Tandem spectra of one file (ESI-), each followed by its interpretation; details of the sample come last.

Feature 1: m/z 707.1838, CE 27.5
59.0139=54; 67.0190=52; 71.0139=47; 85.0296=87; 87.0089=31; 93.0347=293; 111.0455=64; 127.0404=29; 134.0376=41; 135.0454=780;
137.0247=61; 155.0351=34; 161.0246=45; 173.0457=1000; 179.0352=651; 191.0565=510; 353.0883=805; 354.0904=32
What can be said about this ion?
The ion is C32H35O18-. Class: Organooxygen compounds.
Fragment ions: 59.0139 C2H3O2-; 67.0190 C4H3O-; 71.0139 C3H3O2-; 85.0296 C4H5O2-; 93.0347 C6H5O-; 111.0455 C6H7O2-; 135.0454 C8H7O2-; 137.0247 C7H5O3-; 161.0246 C9H5O3-; 173.0457 C7H9O5-; 179.0352 C9H7O4-; 191.0565 C7H11O6-; 353.0883 C16H17O9-

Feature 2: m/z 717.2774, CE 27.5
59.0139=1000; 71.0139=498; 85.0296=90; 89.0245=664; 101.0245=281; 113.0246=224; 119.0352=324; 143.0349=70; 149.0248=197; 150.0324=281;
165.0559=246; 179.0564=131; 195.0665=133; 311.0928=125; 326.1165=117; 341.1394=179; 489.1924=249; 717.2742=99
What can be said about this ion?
C36H45O15-; most likely C36H46O15 as [M-H]-. No structure assigned.
Fragment ions: 59.0139 C2H3O2-; 71.0139 C3H3O2-; 85.0296 C4H5O2-; 89.0245 C3H5O3-; 101.0245 C4H5O3-; 113.0246 C5H5O3-; 119.0352 C4H7O4-; 143.0349 C6H7O4-; 149.0248 C8H5O3-; 150.0324 C8H6O3-•; 165.0559 C9H9O3-; 179.0564 C6H11O6-; 195.0665 C10H11O4-; 311.0928 C18H15O5-; 326.1165 C19H18O5-•; 341.1394 C20H21O5-; 489.1924 C29H29O7-; 717.2742 C36H45O15- precursor

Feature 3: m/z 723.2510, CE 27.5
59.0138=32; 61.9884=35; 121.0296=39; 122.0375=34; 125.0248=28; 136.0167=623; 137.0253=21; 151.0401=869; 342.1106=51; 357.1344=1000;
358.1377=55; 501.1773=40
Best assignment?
C34H43O17-; most likely C34H44O17 as [M-H]-. No structure assigned.
Fragment ions: 136.0167 C7H4O3-•; 151.0401 C8H7O3-; 357.1344 C20H21O6-; 501.1773 C26H29O10-

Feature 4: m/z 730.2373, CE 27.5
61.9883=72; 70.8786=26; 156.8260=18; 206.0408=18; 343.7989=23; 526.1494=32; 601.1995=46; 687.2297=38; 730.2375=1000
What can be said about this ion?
Unknown.

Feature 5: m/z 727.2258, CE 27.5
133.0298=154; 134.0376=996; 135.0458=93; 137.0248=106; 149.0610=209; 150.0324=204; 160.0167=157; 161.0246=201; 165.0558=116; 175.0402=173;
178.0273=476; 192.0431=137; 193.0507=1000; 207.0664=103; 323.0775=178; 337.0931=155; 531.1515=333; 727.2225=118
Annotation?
C36H39O16-; most likely C36H40O16 as [M-H]-. No structure assigned.
Fragment ions: 133.0298 C8H5O2-; 134.0376 C8H6O2-•; 135.0458 C8H7O2-; 137.0248 C7H5O3-; 149.0610 C9H9O2-; 150.0324 C8H6O3-•; 161.0246 C9H5O3-; 165.0558 C9H9O3-; 175.0402 C10H7O3-; 178.0273 C9H6O4-•; 192.0431 C10H8O4-•; 193.0507 C10H9O4-; 207.0664 C11H11O4-; 323.0775 C15H15O8-; 337.0931 C16H17O8-; 531.1515 C26H27O12-; 727.2225 C36H39O16- precursor

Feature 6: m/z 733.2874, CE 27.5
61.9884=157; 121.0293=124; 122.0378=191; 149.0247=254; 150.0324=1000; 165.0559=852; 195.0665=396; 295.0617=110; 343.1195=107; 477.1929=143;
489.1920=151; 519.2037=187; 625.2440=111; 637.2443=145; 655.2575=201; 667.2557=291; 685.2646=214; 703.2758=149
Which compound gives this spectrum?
The ion is C40H45O13-.
Fragment ions: 121.0293 C7H5O2-; 122.0378 C7H6O2-•; 149.0247 C8H5O3-; 150.0324 C8H6O3-•; 165.0559 C9H9O3-; 195.0665 C10H11O4-; 295.0617 C17H11O5-; 343.1195 C19H19O6-; 477.1929 C28H29O7-; 489.1920 C29H29O7-; 519.2037 C30H31O8-; 625.2440 C37H37O9-; 637.2443 C38H37O9-; 655.2575 C38H39O10-; 667.2557 C39H39O10-; 685.2646 C39H41O11-; 703.2758 C39H43O12-

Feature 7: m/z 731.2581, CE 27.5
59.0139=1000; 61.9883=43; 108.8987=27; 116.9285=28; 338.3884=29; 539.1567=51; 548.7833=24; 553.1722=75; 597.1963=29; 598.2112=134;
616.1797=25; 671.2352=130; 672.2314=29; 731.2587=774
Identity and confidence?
No confident match or formula.

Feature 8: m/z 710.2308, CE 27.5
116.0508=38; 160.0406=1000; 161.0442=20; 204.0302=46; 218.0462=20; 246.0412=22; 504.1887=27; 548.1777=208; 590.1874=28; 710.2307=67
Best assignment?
Formula C32H41NO17 ([M-H]-), rings plus double bonds: 13. No structure assigned.
Fragment ions: 160.0406 C9H6NO2-; 204.0302 C10H6NO4-; 548.1777 C26H30NO12-; 710.2307 C32H40NO17- precursor

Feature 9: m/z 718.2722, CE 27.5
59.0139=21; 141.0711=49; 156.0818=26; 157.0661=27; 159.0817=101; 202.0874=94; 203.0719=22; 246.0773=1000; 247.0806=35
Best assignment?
Unknown.

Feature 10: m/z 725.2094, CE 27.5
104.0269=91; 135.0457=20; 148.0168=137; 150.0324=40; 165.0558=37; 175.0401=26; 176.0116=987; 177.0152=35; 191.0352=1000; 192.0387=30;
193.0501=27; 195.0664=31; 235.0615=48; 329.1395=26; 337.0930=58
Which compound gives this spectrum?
C36H37O16-; most likely C36H38O16 as [M-H]-. No structure assigned.
Fragment ions: 191.0352 C10H7O4-; 235.0615 C12H11O5-; 337.0930 C16H17O8-

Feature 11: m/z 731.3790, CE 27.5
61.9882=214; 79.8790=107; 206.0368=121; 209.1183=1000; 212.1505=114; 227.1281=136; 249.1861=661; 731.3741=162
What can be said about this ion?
No annotation.

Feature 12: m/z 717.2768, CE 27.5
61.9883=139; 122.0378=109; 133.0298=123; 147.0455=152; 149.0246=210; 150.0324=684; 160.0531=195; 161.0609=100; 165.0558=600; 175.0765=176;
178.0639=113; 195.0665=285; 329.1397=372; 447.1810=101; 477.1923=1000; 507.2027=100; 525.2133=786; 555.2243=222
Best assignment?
The ion is C36H45O15-.
Fragment ions: 122.0378 C7H6O2-•; 133.0298 C8H5O2-; 147.0455 C9H7O2-; 149.0246 C8H5O3-; 150.0324 C8H6O3-•; 160.0531 C10H8O2-•; 161.0609 C10H9O2-; 165.0558 C9H9O3-; 175.0765 C11H11O2-; 178.0639 C10H10O3-•; 195.0665 C10H11O4-; 329.1397 C19H21O5-; 447.1810 C27H27O6-; 477.1923 C28H29O7-; 507.2027 C29H31O8-; 525.2133 C29H33O9-; 555.2243 C30H35O10-

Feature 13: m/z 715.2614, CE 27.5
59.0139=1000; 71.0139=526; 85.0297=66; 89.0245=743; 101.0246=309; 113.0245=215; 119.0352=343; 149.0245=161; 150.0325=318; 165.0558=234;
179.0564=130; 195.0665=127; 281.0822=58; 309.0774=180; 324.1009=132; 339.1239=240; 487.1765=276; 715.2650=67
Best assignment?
C36H43O15-; most likely C36H44O15 as [M-H]-. No structure assigned.
Fragment ions: 59.0139 C2H3O2-; 71.0139 C3H3O2-; 85.0297 C4H5O2-; 89.0245 C3H5O3-; 101.0246 C4H5O3-; 113.0245 C5H5O3-; 119.0352 C4H7O4-; 149.0245 C8H5O3-; 150.0325 C8H6O3-•; 165.0558 C9H9O3-; 179.0564 C6H11O6-; 195.0665 C10H11O4-; 281.0822 C17H13O4-; 309.0774 C18H13O5-; 324.1009 C19H16O5-•; 339.1239 C20H19O5-; 487.1765 C29H27O7-; 715.2650 C36H43O15- precursor

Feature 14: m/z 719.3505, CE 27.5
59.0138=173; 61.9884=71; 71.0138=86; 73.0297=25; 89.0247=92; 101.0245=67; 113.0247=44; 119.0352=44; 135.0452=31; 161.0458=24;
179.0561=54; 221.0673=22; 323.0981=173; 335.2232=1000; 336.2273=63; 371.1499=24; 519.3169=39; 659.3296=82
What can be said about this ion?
C34H55O16-; most likely C32H52O14 as [M+CH3COO]-. No structure assigned.
Fragment ions: 59.0138 C2H3O2-; 71.0138 C3H3O2-; 89.0247 C3H5O3-; 101.0245 C4H5O3-; 113.0247 C5H5O3-; 119.0352 C4H7O4-; 179.0561 C6H11O6-; 323.0981 C12H19O10-; 335.2232 C20H31O4-; 659.3296 C32H51O14-
Ranked candidates for C32H52O14 [M+CH3COO]-: CC1(C(=O)OC2OC(COC3OC(CO)C(O)C(O)C3O)C(O)C(O)C2O)CCCC2(C)C3CCC4CC3(CCC12)CC4(O)CO, p=35%; CC1(C(=O)OC2OC(CO)C(O)C(O)C2OC2OC(CO)C(O)C(O)C2O)CCCC2(C)C3CCC4CC3(CCC12)CC4(O)CO (in silico), p=5%; other, p=60%

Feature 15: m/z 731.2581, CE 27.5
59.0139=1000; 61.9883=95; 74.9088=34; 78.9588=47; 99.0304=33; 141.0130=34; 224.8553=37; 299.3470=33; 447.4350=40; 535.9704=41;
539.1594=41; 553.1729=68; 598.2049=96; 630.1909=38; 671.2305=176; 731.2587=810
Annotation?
No confident match or formula.

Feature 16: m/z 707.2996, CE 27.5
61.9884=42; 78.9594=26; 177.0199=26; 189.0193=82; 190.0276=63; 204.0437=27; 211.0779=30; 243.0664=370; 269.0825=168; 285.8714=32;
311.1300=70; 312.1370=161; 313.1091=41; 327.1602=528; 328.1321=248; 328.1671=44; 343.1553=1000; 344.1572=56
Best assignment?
Unknown.

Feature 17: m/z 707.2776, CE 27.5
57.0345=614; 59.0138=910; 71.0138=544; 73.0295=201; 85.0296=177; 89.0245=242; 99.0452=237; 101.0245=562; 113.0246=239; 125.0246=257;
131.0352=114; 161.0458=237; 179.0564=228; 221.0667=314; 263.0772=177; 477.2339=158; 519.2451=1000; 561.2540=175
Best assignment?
The ion is C31H47O18-.
Fragment ions: 57.0345 C3H5O-; 59.0138 C2H3O2-; 71.0138 C3H3O2-; 73.0295 C3H5O2-; 85.0296 C4H5O2-; 89.0245 C3H5O3-; 99.0452 C5H7O2-; 101.0245 C4H5O3-; 113.0246 C5H5O3-; 125.0246 C6H5O3-; 131.0352 C5H7O4-; 161.0458 C6H9O5-; 179.0564 C6H11O6-; 221.0667 C8H13O7-; 263.0772 C10H15O8-; 477.2339 C22H37O11-; 519.2451 C24H39O12-; 561.2540 C26H41O13-

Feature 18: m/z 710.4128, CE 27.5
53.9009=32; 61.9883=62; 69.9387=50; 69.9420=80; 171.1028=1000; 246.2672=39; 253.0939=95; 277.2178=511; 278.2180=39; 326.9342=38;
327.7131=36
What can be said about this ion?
Unknown.

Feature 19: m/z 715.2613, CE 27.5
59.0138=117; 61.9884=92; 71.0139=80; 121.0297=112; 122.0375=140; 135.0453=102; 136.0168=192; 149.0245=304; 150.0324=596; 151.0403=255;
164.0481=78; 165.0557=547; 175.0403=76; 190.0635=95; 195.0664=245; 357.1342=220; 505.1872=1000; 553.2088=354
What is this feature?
C36H43O15-; most likely C36H44O15 as [M-H]-. No structure assigned.
Fragment ions: 59.0138 C2H3O2-; 71.0139 C3H3O2-; 121.0297 C7H5O2-; 122.0375 C7H6O2-•; 135.0453 C8H7O2-; 136.0168 C7H4O3-•; 149.0245 C8H5O3-; 150.0324 C8H6O3-•; 151.0403 C8H7O3-; 165.0557 C9H9O3-; 175.0403 C10H7O3-; 195.0664 C10H11O4-; 357.1342 C20H21O6-; 505.1872 C29H29O8-; 553.2088 C30H33O10-

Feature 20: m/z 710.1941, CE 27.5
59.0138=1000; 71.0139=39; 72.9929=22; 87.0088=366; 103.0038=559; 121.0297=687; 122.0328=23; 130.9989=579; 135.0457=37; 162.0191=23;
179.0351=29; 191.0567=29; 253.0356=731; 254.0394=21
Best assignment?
Best formula C31H37NO18 as [M-H]-; not identified further.
Fragment ions: 59.0138 C2H3O2-; 87.0088 C3H3O3-; 103.0038 C3H3O4-; 121.0297 C7H5O2-; 130.9989 C4H3O5-; 253.0356 C11H9O7-

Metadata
Organism listed for the study: Clematis chinensis
Acquired on: Q Exactive
Title: Reference metabolome of Clematis chinensis, several tissues, redundant spectra removed
